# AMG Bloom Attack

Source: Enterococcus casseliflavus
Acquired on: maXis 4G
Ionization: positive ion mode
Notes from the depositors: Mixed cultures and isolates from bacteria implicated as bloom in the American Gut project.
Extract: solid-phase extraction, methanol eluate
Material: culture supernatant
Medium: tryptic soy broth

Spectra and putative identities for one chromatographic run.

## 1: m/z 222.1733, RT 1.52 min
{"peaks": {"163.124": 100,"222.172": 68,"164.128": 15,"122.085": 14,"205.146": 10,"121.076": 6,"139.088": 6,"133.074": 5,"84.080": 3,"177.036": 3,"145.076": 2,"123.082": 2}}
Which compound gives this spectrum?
C11H20N5+; most likely C11H19N5 as [M+H]+. No structure assigned. Likely class: Diazines.
Assigned peaks: 222.172: C11H20N5+ (precursor) | 205.146: C11H17N4+ loss of NH3 | 163.124: C10H15N2+ loss of CH5N3 | 133.074: C8H9N2+ loss of C3H11N3 | 121.076: C7H9N2+ loss of C4H11N3

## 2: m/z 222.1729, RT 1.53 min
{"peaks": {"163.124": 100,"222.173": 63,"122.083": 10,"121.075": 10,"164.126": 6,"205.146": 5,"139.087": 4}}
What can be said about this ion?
C11H20N5+; most likely C11H19N5 as [M+H]+. No structure assigned. Likely class: Diazines.
Assigned peaks: 222.173: C11H20N5+ (precursor) | 205.146: C11H17N4+ loss of NH3 | 163.124: C10H15N2+ loss of CH5N3 | 121.075: C7H9N2+ loss of C4H11N3

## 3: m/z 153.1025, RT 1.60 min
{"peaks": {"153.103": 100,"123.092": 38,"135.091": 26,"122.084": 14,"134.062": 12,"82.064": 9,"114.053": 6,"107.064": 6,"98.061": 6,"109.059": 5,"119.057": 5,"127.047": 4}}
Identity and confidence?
C8H13N2O+; most likely C8H12N2O as [M+H]+. No structure assigned.
Assigned peaks: 153.103: C8H13N2O+ (precursor) | 135.091: C8H11N2+ loss of H2O | 123.092: C7H11N2+ loss of CH2O | 98.061: C5H8NO+ loss of C3H5N | 82.064: C5H8N+ loss of C3H5NO
Possible structures for C8H12N2O [M+H]+ (probability): 2-(3,6-dimethylpyrazin-2-yl)ethanol, Cc1cnc(C)c(CCO)n1 (30%) | 2-(5,6-dimethylpyrazin-2-yl)ethanol, Cc1ncc(CCO)nc1C (7%) | Cc1cnc(CCO)c(C)n1 (in silico) (6%) | none of these (57%)

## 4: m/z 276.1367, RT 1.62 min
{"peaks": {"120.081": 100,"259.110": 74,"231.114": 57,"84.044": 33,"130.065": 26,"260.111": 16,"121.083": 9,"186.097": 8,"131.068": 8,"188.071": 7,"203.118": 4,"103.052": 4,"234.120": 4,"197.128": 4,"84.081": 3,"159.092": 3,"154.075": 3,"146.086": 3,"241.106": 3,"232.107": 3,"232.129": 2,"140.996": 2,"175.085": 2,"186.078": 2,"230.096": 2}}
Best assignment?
The ion is C14H18N3O3+.
Assigned peaks: 259.110: C14H15N2O3+ loss of NH3 | 231.114: C13H15N2O2+ loss of CH3NO | 203.118: C12H15N2O+ loss of C2H3NO2 | 188.071: C11H10NO2+ loss of C3H8N2O | 130.065: C9H8N+ loss of C5H10N2O3 | 120.081: C8H10N+ loss of C6H8N2O3 | 103.052: C3H7N2O2+ loss of C11H11NO | 84.044: C4H6NO+ loss of C10H12N2O2
Possible structures for C14H17N3O3 [M+H]+ (probability): Cyclo(S-Phe-S-Gln), NC(=O)CCC1NC(=O)C(Cc2ccccc2)NC1=O (30%) | none of these (70%)

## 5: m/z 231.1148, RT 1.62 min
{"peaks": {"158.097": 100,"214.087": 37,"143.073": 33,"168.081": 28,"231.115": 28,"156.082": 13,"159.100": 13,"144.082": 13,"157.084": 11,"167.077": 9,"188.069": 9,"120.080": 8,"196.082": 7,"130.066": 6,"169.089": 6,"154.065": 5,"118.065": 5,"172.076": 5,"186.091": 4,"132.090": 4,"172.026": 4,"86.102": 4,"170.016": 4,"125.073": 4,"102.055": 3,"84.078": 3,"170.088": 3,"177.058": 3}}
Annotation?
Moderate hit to Tetrahydroharman-3-carboxylic acid, CC1NC(C(=O)O)Cc2c1[nH]c1ccccc21; C13H14N2O2 as [M+H]+. The formula is firmer than the structure. Co-elutes with 4, which gives this ion as a fragment: possibly formed in the source.
Assigned peaks: 231.115: C13H15N2O2+ (precursor) | 214.087: C13H12NO2+ loss of NH3 | 188.069: C11H10NO2+ loss of C2H5N | 172.076: C11H10NO+ loss of C2H5NO | 168.081: C12H10N+ loss of CH5NO2 | 158.097: C11H12N+ loss of C2H3NO2 | 156.082: C11H10N+ loss of C2H5NO2 | 154.065: C11H8N+ loss of C2H7NO2 | 144.082: C10H10N+ loss of C3H5NO2 | 130.066: C9H8N+ loss of C4H7NO2 | 118.065: C8H8N+ loss of C5H7NO2 | 102.055: C4H8NO2+ loss of C9H7N
